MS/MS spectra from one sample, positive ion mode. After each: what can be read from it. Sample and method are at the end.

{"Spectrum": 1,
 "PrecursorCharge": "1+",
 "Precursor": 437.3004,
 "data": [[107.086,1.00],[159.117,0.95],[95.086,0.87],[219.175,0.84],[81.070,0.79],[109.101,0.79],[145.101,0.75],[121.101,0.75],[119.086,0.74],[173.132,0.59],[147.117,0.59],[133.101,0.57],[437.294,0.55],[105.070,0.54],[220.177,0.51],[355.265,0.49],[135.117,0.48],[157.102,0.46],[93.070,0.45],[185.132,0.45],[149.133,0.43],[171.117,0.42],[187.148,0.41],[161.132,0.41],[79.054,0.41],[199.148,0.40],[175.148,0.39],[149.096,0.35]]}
Formula only (level 4): ion C24H41N2O5+; adduct uncertain. RT = 232 s.
Peak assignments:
- 219.175 C15H23O+
- 199.148 C15H19+
- 187.148 C14H19+
- 185.132 C14H17+
- 175.148 C13H19+
- 173.132 C13H17+
- 171.117 C13H15+
- 161.132 C12H17+
- 159.117 C12H15+
- 157.102 C12H13+
- 149.133 C11H17+
- 149.096 C10H13O+
- 147.117 C11H15+
- 145.101 C11H13+
- 135.117 C10H15+
- 133.101 C10H13+
- 121.101 C9H13+
- 119.086 C9H11+
- 109.101 C8H13+
- 107.086 C8H11+
- 105.070 C8H9+
- 95.086 C7H11+
- 93.070 C7H9+
- 81.070 C6H9+
- 79.054 C6H7+

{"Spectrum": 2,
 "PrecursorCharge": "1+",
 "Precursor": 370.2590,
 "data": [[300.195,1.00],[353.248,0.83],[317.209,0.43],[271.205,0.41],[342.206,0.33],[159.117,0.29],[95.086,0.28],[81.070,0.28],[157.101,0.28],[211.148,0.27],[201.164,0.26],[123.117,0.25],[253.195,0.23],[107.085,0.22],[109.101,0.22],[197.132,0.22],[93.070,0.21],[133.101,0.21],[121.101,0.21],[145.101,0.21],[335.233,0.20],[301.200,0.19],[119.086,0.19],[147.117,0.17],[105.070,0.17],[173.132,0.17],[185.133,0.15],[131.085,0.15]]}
The ion is C20H36NO5+. (p = 0.93). RT = 235 s.
Peak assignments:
- 300.195 C19H26NO2+ (loss of CH10O3)
- 271.205 C19H27O+ (loss of CH9NO4)
- 253.195 C19H25+ (loss of CH11NO5)
- 201.164 C15H21+ (loss of C5H15NO5)
- 197.132 C15H17+ (loss of C5H19NO5)
- 185.133 C14H17+ (loss of C6H19NO5)
- 173.132 C13H17+ (loss of C7H19NO5)
- 159.117 C12H15+
- 157.101 C12H13+
- 147.117 C11H15+
- 145.101 C11H13+
- 133.101 C10H13+
- 131.085 C10H11+
- 123.117 C9H15+
- 121.101 C9H13+
- 119.086 C9H11+
- 109.101 C8H13+
- 107.085 C8H11+
- 105.070 C8H9+
- 95.086 C7H11+
- 93.070 C7H9+
- 81.070 C6H9+

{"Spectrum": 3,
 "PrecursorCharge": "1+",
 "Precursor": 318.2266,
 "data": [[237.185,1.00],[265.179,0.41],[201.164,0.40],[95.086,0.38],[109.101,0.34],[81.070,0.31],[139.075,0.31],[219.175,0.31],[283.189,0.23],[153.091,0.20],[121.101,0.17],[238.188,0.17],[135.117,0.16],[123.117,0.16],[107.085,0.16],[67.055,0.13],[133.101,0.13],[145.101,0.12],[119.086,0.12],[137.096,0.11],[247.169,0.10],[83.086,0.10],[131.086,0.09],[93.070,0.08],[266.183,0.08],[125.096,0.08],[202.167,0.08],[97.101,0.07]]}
Ion C16H32NO5+, likely [M+NH4]+ of C16H28O5; structure open. (p = 0.99). RT = 238 s.
Peak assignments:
- 283.189 C16H27O4+ (loss of H2O + NH3)
- 265.179 C16H25O3+ (loss of 2 H2O + NH3)
- 247.169 C16H23O2+ (loss of H9NO3)
- 237.185 C15H25O2+ (loss of CH7NO3)
- 219.175 C15H23O+ (loss of CH9NO4)
- 201.164 C15H21+ (loss of CH11NO5)
- 153.091 C9H13O2+ (loss of C7H19NO3)
- 145.101 C11H13+ (loss of C5H19NO5)
- 139.075 C8H11O2+ (loss of C8H21NO3)
- 137.096 C9H13O+ (loss of C7H19NO4)
- 135.117 C10H15+ (loss of C6H17NO5)
- 133.101 C10H13+ (loss of C6H19NO5)
- 131.086 C10H11+ (loss of C6H21NO5)
- 125.096 C8H13O+ (loss of C8H19NO4)
- 123.117 C9H15+ (loss of C7H17NO5)
- 121.101 C9H13+ (loss of C7H19NO5)
- 119.086 C9H11+ (loss of C7H21NO5)
- 109.101 C8H13+
- 107.085 C8H11+
- 97.101 C7H13+
- 95.086 C7H11+
- 93.070 C7H9+
- 83.086 C6H11+
- 81.070 C6H9+
- 67.055 C5H7+

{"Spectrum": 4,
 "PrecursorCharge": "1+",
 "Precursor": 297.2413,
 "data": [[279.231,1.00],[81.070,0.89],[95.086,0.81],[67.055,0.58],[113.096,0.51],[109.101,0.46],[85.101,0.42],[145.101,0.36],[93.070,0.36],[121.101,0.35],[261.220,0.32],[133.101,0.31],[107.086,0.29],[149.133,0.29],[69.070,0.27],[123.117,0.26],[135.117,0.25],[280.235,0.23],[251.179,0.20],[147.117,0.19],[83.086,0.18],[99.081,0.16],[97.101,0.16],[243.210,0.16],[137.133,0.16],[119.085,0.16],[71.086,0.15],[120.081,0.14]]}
C18H34O4, seen as [M+H-H2O]+: FA 18:1;O2. Belongs to fatty acid. RT = 239 s.
Peak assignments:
- 279.231 C18H31O2+ (loss of H2O)
- 261.220 C18H29O+ (loss of 2 H2O)
- 243.210 C18H27+ (loss of 3 H2O)
- 149.133 C11H17+ (loss of C7H16O3)
- 147.117 C11H15+ (loss of C7H18O3)
- 145.101 C11H13+ (loss of C7H20O3)
- 137.133 C10H17+ (loss of C8H16O3)
- 135.117 C10H15+ (loss of C8H18O3)
- 133.101 C10H13+ (loss of C8H20O3)
- 123.117 C9H15+ (loss of C9H18O3)
- 121.101 C9H13+ (loss of C9H20O3)
- 119.085 C9H11+ (loss of C9H22O3)
- 113.096 C7H13O+ (loss of C11H20O2)
- 109.101 C8H13+ (loss of C10H20O3)
- 107.086 C8H11+ (loss of C10H22O3)
- 99.081 C6H11O+ (loss of C12H22O2)
- 97.101 C7H13+
- 95.086 C7H11+
- 93.070 C7H9+
- 85.101 C6H13+
- 83.086 C6H11+
- 81.070 C6H9+
- 71.086 C5H11+
- 69.070 C5H9+
- 67.055 C5H7+

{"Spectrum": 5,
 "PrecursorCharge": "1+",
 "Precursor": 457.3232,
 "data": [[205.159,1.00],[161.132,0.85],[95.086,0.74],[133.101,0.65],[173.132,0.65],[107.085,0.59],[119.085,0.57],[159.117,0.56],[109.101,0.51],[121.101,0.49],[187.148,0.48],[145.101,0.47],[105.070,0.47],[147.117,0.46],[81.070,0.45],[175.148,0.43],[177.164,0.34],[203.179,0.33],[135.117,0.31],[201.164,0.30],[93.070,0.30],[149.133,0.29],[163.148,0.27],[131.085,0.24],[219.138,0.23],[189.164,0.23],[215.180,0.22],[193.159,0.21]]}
Formula only (level 4): C31H40N2O, [M+H]+. RT = 240 s.
Peak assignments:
- 215.180 C16H23+
- 205.159 C14H21O+
- 203.179 C15H23+
- 201.164 C15H21+
- 193.159 C13H21O+
- 189.164 C14H21+
- 187.148 C14H19+
- 177.164 C13H21+
- 175.148 C13H19+
- 173.132 C13H17+
- 163.148 C12H19+
- 161.132 C12H17+
- 159.117 C12H15+
- 149.133 C11H17+
- 147.117 C11H15+
- 145.101 C11H13+
- 135.117 C10H15+
- 133.101 C10H13+
- 131.085 C10H11+
- 121.101 C9H13+
- 119.085 C9H11+
- 109.101 C8H13+
- 107.085 C8H11+
- 105.070 C8H9+
- 95.086 C7H11+
- 93.070 C7H9+
- 81.070 C6H9+

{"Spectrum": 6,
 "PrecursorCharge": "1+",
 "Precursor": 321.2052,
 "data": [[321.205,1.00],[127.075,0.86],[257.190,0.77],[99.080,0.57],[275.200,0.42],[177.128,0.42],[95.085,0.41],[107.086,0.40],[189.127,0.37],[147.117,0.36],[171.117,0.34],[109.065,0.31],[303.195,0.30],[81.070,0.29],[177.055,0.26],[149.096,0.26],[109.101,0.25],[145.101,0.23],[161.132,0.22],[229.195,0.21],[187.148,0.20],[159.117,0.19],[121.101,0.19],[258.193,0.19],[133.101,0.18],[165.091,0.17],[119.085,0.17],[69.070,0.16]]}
Ion C19H29O4+, likely [M+H]+ of C19H28O4; structure open. (p = 0.71). RT = 244 s.
Peak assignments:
- 321.205 C19H29O4+ precursor
- 303.195 C19H27O3+ (loss of H2O)
- 275.200 C18H27O2+ (loss of CH2O2)
- 257.190 C18H25O+ (loss of CH2O2 + H2O)
- 229.195 C17H25+ (loss of C2H4O4)
- 189.127 C13H17O+ (loss of C6H12O3)
- 187.148 C14H19+ (loss of C5H10O4)
- 177.128 C12H17O+ (loss of C7H12O3)
- 177.055 C10H9O3+ (loss of C9H20O)
- 171.117 C13H15+ (loss of C6H14O4)
- 165.091 C10H13O2+ (loss of C9H16O2)
- 161.132 C12H17+ (loss of C7H12O4)
- 159.117 C12H15+ (loss of C7H14O4)
- 149.096 C10H13O+ (loss of C9H16O3)
- 147.117 C11H15+ (loss of C8H14O4)
- 145.101 C11H13+ (loss of C8H16O4)
- 133.101 C10H13+ (loss of C9H16O4)
- 127.075 C7H11O2+ (loss of C12H18O2)
- 121.101 C9H13+
- 119.085 C9H11+
- 109.101 C8H13+
- 109.065 C7H9O+
- 107.086 C8H11+
- 99.080 C6H11O+
- 95.085 C7H11+
- 81.070 C6H9+
- 69.070 C5H9+

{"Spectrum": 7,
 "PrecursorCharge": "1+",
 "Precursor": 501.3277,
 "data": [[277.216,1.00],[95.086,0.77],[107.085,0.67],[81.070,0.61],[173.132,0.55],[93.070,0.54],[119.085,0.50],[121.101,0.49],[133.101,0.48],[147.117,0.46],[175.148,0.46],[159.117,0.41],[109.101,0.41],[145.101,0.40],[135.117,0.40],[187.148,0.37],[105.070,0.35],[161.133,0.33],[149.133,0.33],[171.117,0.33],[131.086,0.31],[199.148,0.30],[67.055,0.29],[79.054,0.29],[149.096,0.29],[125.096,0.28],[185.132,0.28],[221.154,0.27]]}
No annotation. RT = 247 s

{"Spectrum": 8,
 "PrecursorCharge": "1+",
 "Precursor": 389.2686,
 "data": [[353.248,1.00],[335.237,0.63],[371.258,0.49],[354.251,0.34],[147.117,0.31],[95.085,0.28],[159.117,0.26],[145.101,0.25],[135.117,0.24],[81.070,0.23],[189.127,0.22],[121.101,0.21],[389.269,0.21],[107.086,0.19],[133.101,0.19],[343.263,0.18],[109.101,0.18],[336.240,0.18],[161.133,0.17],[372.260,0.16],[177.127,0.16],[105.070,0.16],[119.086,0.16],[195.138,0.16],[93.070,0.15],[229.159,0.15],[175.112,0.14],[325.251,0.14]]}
[M+H]+ of C24H36O4; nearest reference CC(CCC(=O)O)C1CCC2C3CC(=O)C4CC(=O)CCC4(C)C3CCC12C, or a close isomer. Ambiguous: 7alpha-hydroxy-3-oxochol-4-en-24-oic Acid (CC(CCC(=O)O)C1CCC2C3C(O)C=C4CC(=O)CCC4(C)C3CCC12C) fits too. RT = 249 s.
Peak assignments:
- 389.269 C24H37O4+ precursor
- 371.258 C24H35O3+ (loss of H2O)
- 353.248 C24H33O2+ (loss of 2 H2O)
- 335.237 C24H31O+ (loss of 3 H2O)
- 229.159 C16H21O+ (loss of C8H16O3)
- 195.138 C12H19O2+ (loss of C12H18O2)
- 189.127 C13H17O+
- 177.127 C12H17O+
- 175.112 C12H15O+
- 161.133 C12H17+
- 159.117 C12H15+
- 147.117 C11H15+
- 145.101 C11H13+
- 135.117 C10H15+
- 133.101 C10H13+
- 121.101 C9H13+
- 119.086 C9H11+
- 107.086 C8H11+
- 105.070 C8H9+
- 95.085 C7H11+

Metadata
Species: Mus musculus
Instrument: Q Exactive
Study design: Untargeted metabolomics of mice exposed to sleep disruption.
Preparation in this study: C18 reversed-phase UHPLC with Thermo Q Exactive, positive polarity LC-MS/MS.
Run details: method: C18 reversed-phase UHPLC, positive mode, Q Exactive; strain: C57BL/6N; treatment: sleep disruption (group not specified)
Project: ONR MouseStudy
